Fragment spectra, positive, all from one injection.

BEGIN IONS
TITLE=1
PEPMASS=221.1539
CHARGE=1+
93.070 999 C7H9+
203.143 400 C14H19O+ (H2O lost)
85.065 363 C5H9O+
221.154 342 C14H21O2+ (precursor)
185.133 333 C14H17+ (2 H2O lost)
107.086 190 C8H11+
161.133 179 C12H17+ (C2H4O2 lost)
95.049 168 C6H7O+
95.086 162 C7H11+
159.117 154 C12H15+ (C2H6O2 lost)
143.086 144 C11H11+ (C3H10O2 lost)
105.070 137 C8H9+
157.101 121 C12H13+ (C2H8O2 lost)
119.086 109 C9H11+
END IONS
The ion is C14H21O2+. Elutes at 539 s.

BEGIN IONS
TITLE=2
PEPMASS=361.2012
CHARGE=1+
227.107 999 C15H15O2+
117.091 584 C6H13O2+
171.117 562 C13H15+
209.096 286
143.086 272 C11H11+
181.101 228 C14H13+
271.133 216 C17H19O3+ (C4H10O2 lost)
199.112 200 C14H15O+
89.060 92
361.200 83 C21H29O5+ (precursor)
166.078 43
127.039 38
END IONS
The ion is C21H29O5+. Elutes at 543 s.

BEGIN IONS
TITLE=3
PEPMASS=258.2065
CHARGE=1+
226.180 999 C13H24NO2+ (CH4O lost)
180.175 280 C12H22N+ (C2H6O3 lost)
163.148 254 C12H19+ (C2H9NO3 lost)
208.170 145 C13H22NO+ (CH6O2 lost)
81.070 115 C6H9+
181.159 112 C12H21O+ (C2H7NO2 lost)
173.133 100 C13H17+ (CH11NO3 lost)
95.086 94 C7H11+
107.085 93 C8H11+
121.101 80 C9H13+
83.086 78 C6H11+
97.101 62 C7H13+
93.070 47 C7H9+
198.185 45 C12H24NO+ (C2H4O2 lost)
END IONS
The ion is C14H28NO3+. Elutes at 550 s.

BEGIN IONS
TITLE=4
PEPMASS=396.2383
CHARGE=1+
143.086 999 C11H11+
189.091 440 C12H13O2+
101.060 153 C5H9O2+
117.091 131 C6H13O2+
289.143 131
199.112 115 C14H15O+
171.117 114 C13H15+
227.107 101
217.122 91 C14H17O2+
333.206 84 C20H29O4+ (CH5NO2 lost)
135.102 37
263.128 34
END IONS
Likely formula C21H30O6 ([M+NH4]+, ion C21H34NO6+). Elutes at 566 s.

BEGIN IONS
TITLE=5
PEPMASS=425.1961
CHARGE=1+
171.081 999 C12H11O+
343.169 403 C24H23O2+ (CH6O4 lost)
325.159 303 C24H21O+
143.086 271 C11H11+
231.102 211 C14H15O3+
213.091 181 C14H13O2+
185.096 160 C13H13O+
371.164 151 C25H23O3+ (3 H2O lost)
157.101 140 C12H13+
353.154 140 C25H21O2+ (H8O4 lost)
283.148 125 C22H19+
211.076 119 C14H11O2+
145.101 110 C11H13+
307.148 91 C24H19+
END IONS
The ion is C25H29O6+. Elutes at 547 s.

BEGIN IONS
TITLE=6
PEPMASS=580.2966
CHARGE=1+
83.049 999 C5H7O+
169.086 342 C9H13O3+
101.060 307 C5H9O2+
155.070 297 C8H11O3+
87.044 232 C4H7O2+
273.133 107 C13H21O6+
173.081 98 C8H13O4+
187.097 96 C9H15O4+
255.123 47 C13H19O5+
191.092 46 C8H15O5+
105.055 42 C4H9O3+
259.118 37
205.107 35
183.102 33
END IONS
Likely formula C26H42O13 ([M+NH4]+, ion C26H46NO13+). Elutes at 555 s.

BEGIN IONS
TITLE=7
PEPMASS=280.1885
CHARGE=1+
280.188 999 C14H27NNaO3+ (precursor)
81.070 35 C6H9+
143.086 34 C11H11+
95.086 26 C7H11+
109.101 26 C8H13+
189.092 21
263.164 20
245.154 17
239.147 16
123.117 12 C9H15+
133.101 12 C10H13+
262.186 12
263.129 11
83.086 11 C6H11+
END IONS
The ion is C14H27NNaO3+. Another ion of the same compound would help confirm this. Elutes at 551 s.

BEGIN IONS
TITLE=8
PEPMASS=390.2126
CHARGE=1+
373.186 999 C18H29O8+ (NH3 lost)
187.097 879 C9H15O4+
111.044 454 C6H7O2+
129.055 181 C6H9O3+
169.086 155 C9H13O3+
101.060 138 C5H9O2+
173.081 132 C8H13O4+
227.128 129 C12H19O4+
83.049 92 C5H7O+
245.138 82 C12H21O5+
155.070 50 C8H11O3+
147.065 47 C6H11O4+
END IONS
The ion is C18H32NO8+. Elutes at 549 s.

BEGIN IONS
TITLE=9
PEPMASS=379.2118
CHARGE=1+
143.086 999 C11H11+
215.107 121 C14H15O2+
289.144 114 C17H21O4+ (C4H10O2 lost)
189.091 91 C12H13O2+
175.076 66 C11H11O2+
117.091 61 C6H13O2+
199.112 49 C14H15O+
135.102 48 C6H15O3+
101.060 44 C5H9O2+
END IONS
Likely formula C21H30O6 ([M+H]+, ion C21H31O6+). Elutes at 535 s.

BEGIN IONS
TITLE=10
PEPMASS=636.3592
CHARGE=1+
201.112 999 C10H17O4+
111.044 578 C6H7O2+
129.055 562 C6H9O3+
183.102 252 C10H15O3+
101.060 228 C5H9O2+
147.065 228 C6H11O4+
401.217 213 C20H33O8+
329.160 144 C16H25O7+
255.159 56 C14H23O4+
83.049 55 C5H7O+
529.265 42
311.149 42 C16H23O6+
END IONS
Likely formula C30H50O13 ([M+NH4]+, ion C30H54NO13+). Elutes at 562 s.
Chance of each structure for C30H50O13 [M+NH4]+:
O=C(O)CCCCC(=O)OCCCCOC(=O)CCCCC(=O)OCCCCOC(=O)CCCCC(=O)OCCCCO (in silico), p=0.19
none of these, p=0.81

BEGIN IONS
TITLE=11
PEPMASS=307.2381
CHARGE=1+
289.228 999 C18H29N2O+ (H2O lost)
307.238 574 C18H31N2O2+ (precursor)
261.233 241 C17H29N2+ (CH2O2 lost)
END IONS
The ion is C18H31N2O2+. Elutes at 542 s.

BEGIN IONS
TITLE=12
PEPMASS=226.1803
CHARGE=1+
226.180 999 C13H24NO2+ (precursor)
180.175 840 C12H22N+ (CH2O2 lost)
163.148 384 C12H19+ (CH5NO2 lost)
81.070 301 C6H9+
83.086 260 C6H11+
95.086 252 C7H11+
107.086 221 C8H11+
208.170 190 C13H22NO+ (H2O lost)
121.101 189 C9H13+
97.101 174 C7H13+
91.054 151 C7H7+
181.159 126 C12H21O+ (CH3NO lost)
93.070 126 C7H9+
173.133 116 C13H17+ (2 H2O + NH3 lost)
END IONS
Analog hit: Brassylic acid | O=C(O)CCCCCCCCCCCC(=O)O | [M+H-H2O]+ | delta -0.9840 | +HN -O. Ion formula C13H24NO2+. Most simply O replaced by NH (such as acid to amide), position undetermined. The formula is firmer than the structure. Elutes at 550 s.

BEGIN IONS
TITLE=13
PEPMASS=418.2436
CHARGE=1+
201.112 999 C10H17O4+
129.055 530 C6H9O3+
111.044 450 C6H7O2+
147.065 301 C6H11O4+
401.222 296
89.060 242 C4H9O2+
183.102 232 C10H15O3+
101.060 194 C5H9O2+
151.097 177 C6H15O4+
123.081 163 C8H11O+
93.070 152 C7H9+
133.101 144 C10H13+
95.086 143 C7H11+
99.044 134 C5H7O2+
END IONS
The ion is C20H36NO8+. Elutes at 536 s.

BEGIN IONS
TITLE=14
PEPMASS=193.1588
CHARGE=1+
175.148 999 C13H19+ (H2O lost)
193.159 975 C13H21O+ (precursor)
120.053 600
95.086 451 C7H11+ (C6H10O lost)
133.101 412 C10H13+ (C3H8O lost)
119.086 387 C9H11+ (C4H10O lost)
119.049 329
81.070 295 C6H9+
93.070 292 C7H9+
109.101 257 C8H13+ (C5H8O lost)
135.117 247 C10H15+ (C3H6O lost)
107.086 245 C8H11+ (C5H10O lost)
147.117 208 C11H15+ (C2H6O lost)
149.133 188 C11H17+ (C2H4O lost)
END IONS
The ion is C13H21O+. May be an in-source fragment. Elutes at 565 s.

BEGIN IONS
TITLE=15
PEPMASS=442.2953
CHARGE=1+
133.101 999 C10H13+
187.148 903 C14H19+
371.164 745
131.086 716 C10H11+
107.086 715 C8H11+
171.117 711 C13H15+
145.101 696 C11H13+
159.081 676 C11H11O+
105.070 674 C8H9+
93.070 626 C7H9+
389.174 603
343.169 557
119.086 528 C9H11+
157.101 527 C12H13+
END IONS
The ion is C27H40NO4+. Elutes at 568 s.

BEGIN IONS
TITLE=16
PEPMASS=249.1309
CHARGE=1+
249.131 999 C15H21OS+ (precursor)
175.058 244 C11H11S+ (C4H10O lost)
189.073 198 C12H13S+ (C3H8O lost)
161.042 106 C10H9S+ (C5H12O lost)
163.058 92 C10H11S+ (C5H10O lost)
203.089 69 C13H15S+ (C2H6O lost)
231.120 56 C15H19S+ (H2O lost)
232.128 40 C15H20S+•
198.140 38 C15H18+•
216.097 37 C14H16S+•
231.139 29
133.101 27 C10H13+
107.086 26 C8H11+
147.117 24 C11H15+
END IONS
The ion is C15H21OS+. Elutes at 544 s.

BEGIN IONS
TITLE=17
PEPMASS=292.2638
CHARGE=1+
247.206 999 C17H27O+ (C2H7N lost)
292.265 699 C19H34NO+ (precursor)
163.112 613 C11H15O+
191.143 110 C13H19O+
149.096 73 C10H13O+
177.127 63 C12H17O+
135.081 45 C9H11O+
END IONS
The ion is C19H34NO+. Elutes at 540 s.

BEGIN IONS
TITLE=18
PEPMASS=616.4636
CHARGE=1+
117.091 999 C6H13O2+
175.133 394 C9H19O3+
233.175 160 C12H25O4+
115.075 150 C6H11O2+
89.060 103 C4H9O2+
133.086 90 C6H13O3+
99.081 55 C6H11O+
101.096 48 C6H13O+
97.065 41 C6H9O+
291.216 40
END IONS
[M+NH4]+ of C30H62O11: PPG (10), CC(O)COC(C)COC(C)COC(C)COC(C)COC(C)COC(C)COC(C)COC(C)COC(C)CO, or an isomer much like it. Class: Organooxygen compounds. Elutes at 555 s.
Chance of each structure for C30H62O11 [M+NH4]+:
PPG (10), CC(O)COC(C)COC(C)COC(C)COC(C)COC(C)COC(C)COC(C)COC(C)COC(C)CO, p=0.47
CC(O)COC(C)COC(C)COC(C)COC(C)COCC(C)OCC(C)OCC(C)OCC(C)OCC(C)O, p=0.10
none of these, p=0.43

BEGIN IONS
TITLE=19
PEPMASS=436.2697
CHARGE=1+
209.117 999 C12H17O3+
83.049 798 C5H7O+
101.060 628 C5H9O2+
135.081 504 C9H11O+
183.102 153 C10H15O3+
201.112 136 C10H17O4+
219.122 50
125.096 44 C8H13O+
217.142 42
97.065 40 C6H9O+
401.236 40
115.076 39
93.070 38
301.166 38
END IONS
Likely formula C24H34O6 ([M+NH4]+, ion C24H38NO6+). Elutes at 543 s.
Chance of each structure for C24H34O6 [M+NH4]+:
CC(C)OCC(O)COc1ccc(C(C)(C)c2ccc(OCC(O)CO)cc2)cc1, p=0.47
none of these, p=0.53

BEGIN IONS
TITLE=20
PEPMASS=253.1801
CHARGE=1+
85.065 999 C5H9O+
95.049 669 C6H7O+
127.075 662 C7H11O2+
93.070 569 C7H9+
203.143 518 C14H19O+ (CH6O2 lost)
221.154 480 C14H21O2+ (CH4O lost)
105.070 459 C8H9+
113.060 424 C6H9O2+
185.133 415 C14H17+ (CH8O3 lost)
107.086 413 C8H11+
95.086 354 C7H11+
235.169 333 C15H23O2+ (H2O lost)
175.148 331 C13H19+ (C2H6O3 lost)
159.117 324 C12H15+ (C3H10O3 lost)
END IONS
Likely formula C15H24O3 ([M+H]+, ion C15H25O3+). Elutes at 539 s.

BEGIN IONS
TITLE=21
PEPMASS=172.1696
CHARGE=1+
172.170 999 C10H22NO+ (precursor)
88.076 221 C4H10NO+ (C6H12 lost)
102.091 118 C5H12NO+ (C5H10 lost)
109.101 37 C8H13+ (C2H9NO lost)
116.107 30 C6H14NO+ (C4H8 lost)
95.086 10 C7H11+ (C3H11NO lost)
100.076 10 C5H10NO+ (C5H12 lost)
85.101 8
81.070 7
END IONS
Likely formula C10H21NO ([M+H]+, ion C10H22NO+). Elutes at 549 s.
Chance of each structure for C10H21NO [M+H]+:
Decanamide, CCCCCCCCCC(N)=O, p=0.20
none of these, p=0.80

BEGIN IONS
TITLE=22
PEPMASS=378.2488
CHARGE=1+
143.107 999 C8H15O2+
111.044 125 C6H7O2+
129.055 124 C6H9O3+
101.060 100 C5H9O2+
289.165 89 C14H25O6+ (C4H11NO lost)
201.112 86 C10H17O4+
147.065 81 C6H11O4+
89.060 71 C4H9O2+
115.075 45 C6H11O2+
288.196 38
END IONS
Likely formula C18H32O7 ([M+NH4]+, ion C18H36NO7+). Elutes at 549 s.

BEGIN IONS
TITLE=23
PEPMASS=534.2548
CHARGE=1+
173.081 999 C8H13O4+
155.070 394 C8H11O3+
517.228 304 C24H37O12+ (NH3 lost)
111.044 119 C6H7O2+
83.049 46 C5H7O+
217.107 41 C10H17O5+
345.155 36
129.055 32
END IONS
Likely formula C24H36O12 ([M+NH4]+, ion C24H40NO12+). Elutes at 554 s.
Chance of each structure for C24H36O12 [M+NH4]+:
O=C1CCCCC(=O)OCCOC(=O)CCCCC(=O)OCCOC(=O)CCCCC(=O)OCCO1 (in silico), p=0.22
none of these, p=0.78

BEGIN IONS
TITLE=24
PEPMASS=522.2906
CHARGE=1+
101.060 999 C5H9O2+
115.075 694 C6H11O2+
187.097 485 C9H15O4+
245.138 430 C12H21O5+
111.044 418 C6H7O2+
301.165 415 C15H25O6+
259.154 371 C13H23O5+
129.055 246 C6H9O3+
487.253 185 C24H39O10+ (H2O + NH3 lost)
241.143 181 C13H21O4+
183.102 155 C10H15O3+
169.086 130 C9H13O3+
83.049 90 C5H7O+
95.086 73 C7H11+
END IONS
Likely formula C24H40O11 ([M+NH4]+, ion C24H44NO11+). Elutes at 564 s.

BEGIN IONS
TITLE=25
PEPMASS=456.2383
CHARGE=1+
171.081 999 C12H11O+
357.185 685 C25H25O2+ (CH9NO4 lost)
245.117 440 C15H17O3+
339.175 335 C25H23O+
403.191 320 C26H27O4+ (2 H2O + NH3 lost)
143.086 298 C11H11+
171.117 296 C13H15+
173.096 288 C12H13O+
385.180 269 C26H25O3+ (H9NO3 lost)
297.164 226 C23H21+
367.169 213 C26H23O2+ (H11NO4 lost)
227.107 197 C15H15O2+
197.096 191 C14H13O+
145.101 178 C11H13+
END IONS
Likely formula C26H30O6 ([M+NH4]+, ion C26H34NO6+). Elutes at 559 s.

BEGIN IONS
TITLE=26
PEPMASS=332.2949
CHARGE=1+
219.175 999 C15H23O+
332.295 906 C22H38NO+ (precursor)
114.128 389 C7H16N+
177.127 42 C12H17O+
END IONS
The ion is C22H38NO+. Elutes at 561 s.

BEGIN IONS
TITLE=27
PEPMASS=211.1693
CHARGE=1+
211.169 999 C13H23O2+ (precursor)
95.086 642 C7H11+
175.148 446 C13H19+ (2 H2O lost)
109.101 369 C8H13+
81.070 355 C6H9+
119.086 267
133.101 249 C10H13+ (C3H10O2 lost)
83.086 227 C6H11+
155.107 201 C9H15O2+ (C4H8 lost)
93.070 198 C7H9+
135.117 192 C10H15+ (C3H8O2 lost)
107.086 170 C8H11+
193.159 162 C13H21O+ (H2O lost)
85.029 160
END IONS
Level 3: related to the [M+H-H2O]+ ion of 3-hydroxylauric acid, CCCCCCCCCC(O)CC(=O)O, with +C (+12.0000 Da). That gives C13H23O2+. The formula is firmer than the structure. Elutes at 567 s.

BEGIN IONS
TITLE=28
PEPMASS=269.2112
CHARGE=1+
83.086 999 C6H11+
151.112 646 C10H15O+
133.101 485 C10H13+
169.122 330 C10H17O2+
187.133 257 C10H19O3+ (C6H10 lost)
93.070 201 C7H9+
269.211 185 C16H29O3+ (precursor)
109.101 165 C8H13+
107.086 112 C8H11+
123.117 59 C9H15+
91.054 47 C7H7+
81.070 46 C6H9+
105.070 45 C8H9+
111.081 34
END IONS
The ion is C16H29O3+. Elutes at 561 s.

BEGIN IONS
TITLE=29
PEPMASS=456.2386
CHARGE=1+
171.081 999 C12H11O+
367.170 197 C26H23O2+ (H11NO4 lost)
385.180 109 C26H25O3+ (H9NO3 lost)
339.175 87 C25H23O+
143.086 78 C11H11+
349.159 75
209.096 70 C15H13O+
145.101 47 C11H13+
173.096 46 C12H13O+
159.081 45 C11H11O+
403.190 38
357.185 35
215.107 35
185.096 32
END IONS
Likely formula C26H30O6 ([M+NH4]+, ion C26H34NO6+). Elutes at 537 s.

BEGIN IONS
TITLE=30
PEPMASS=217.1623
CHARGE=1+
217.162 999 C12H25OS+ (precursor)
97.101 150 C7H13+
83.086 104 C6H11+
95.086 77 C7H11+
91.021 75 C3H7OS+
111.117 65 C8H15+
77.006 55 C2H5OS+
87.026 54 C4H7S+
81.070 50 C6H9+
115.058 50 C6H11S+
109.101 50 C8H13+
147.084 36 C7H15OS+ (C5H10 lost)
129.073 34 C7H13S+ (C5H12O lost)
85.101 30 C6H13+
END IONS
Likely formula C12H24OS ([M+H]+, ion C12H25OS+). Elutes at 572 s.

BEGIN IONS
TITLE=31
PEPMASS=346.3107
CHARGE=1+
346.311 999 C23H40NO+ (precursor)
233.190 249 C16H25O+
114.128 199 C7H16N+
135.080 59 C9H11O+
234.185 45 C15H24NO+
247.206 34 C17H27O+ (C6H13N lost)
100.112 31 C6H14N+
83.086 11 C6H11+
163.112 10
112.112 9
END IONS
Likely formula C23H39NO ([M+H]+, ion C23H40NO+). Elutes at 569 s.

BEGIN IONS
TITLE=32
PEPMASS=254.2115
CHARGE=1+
95.086 999 C7H11+
109.101 606 C8H13+
81.070 591 C6H9+
121.101 393 C9H13+
135.117 328 C10H15+
237.185 304 C15H25O2+ (NH3 lost)
201.164 243 C15H21+ (2 H2O + NH3 lost)
93.070 210 C7H9+
107.086 192 C8H11+
254.212 187 C15H28NO2+ (precursor)
119.086 144 C9H11+
123.117 142 C9H15+
204.183 131
79.054 129 C6H7+
END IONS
The ion is C15H28NO2+. Elutes at 561 s.

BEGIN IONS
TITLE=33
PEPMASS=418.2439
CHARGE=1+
183.102 999 C10H15O3+
129.055 742 C6H9O3+
201.112 699 C10H17O4+
111.044 684 C6H7O2+
255.159 646 C14H23O4+
147.065 248 C6H11O4+
101.060 239 C5H9O2+
383.207 126 C20H31O7+ (H2O + NH3 lost)
83.049 69 C5H7O+
165.091 48 C10H13O2+
119.086 40 C9H11+
329.160 34
END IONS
The ion is C20H36NO8+. Elutes at 572 s.

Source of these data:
Source given for the study: environmental samples
MS platform: Q Exactive
Preparation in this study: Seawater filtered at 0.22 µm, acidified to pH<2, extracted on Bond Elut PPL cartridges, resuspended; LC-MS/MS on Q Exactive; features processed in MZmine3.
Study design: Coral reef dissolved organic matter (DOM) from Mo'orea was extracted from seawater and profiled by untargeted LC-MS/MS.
Method: Q Exactive LC-MS/MS, PPL extract
Setting: coral reef, Mo'orea
Material: seawater DOM (PPL extract)
Study: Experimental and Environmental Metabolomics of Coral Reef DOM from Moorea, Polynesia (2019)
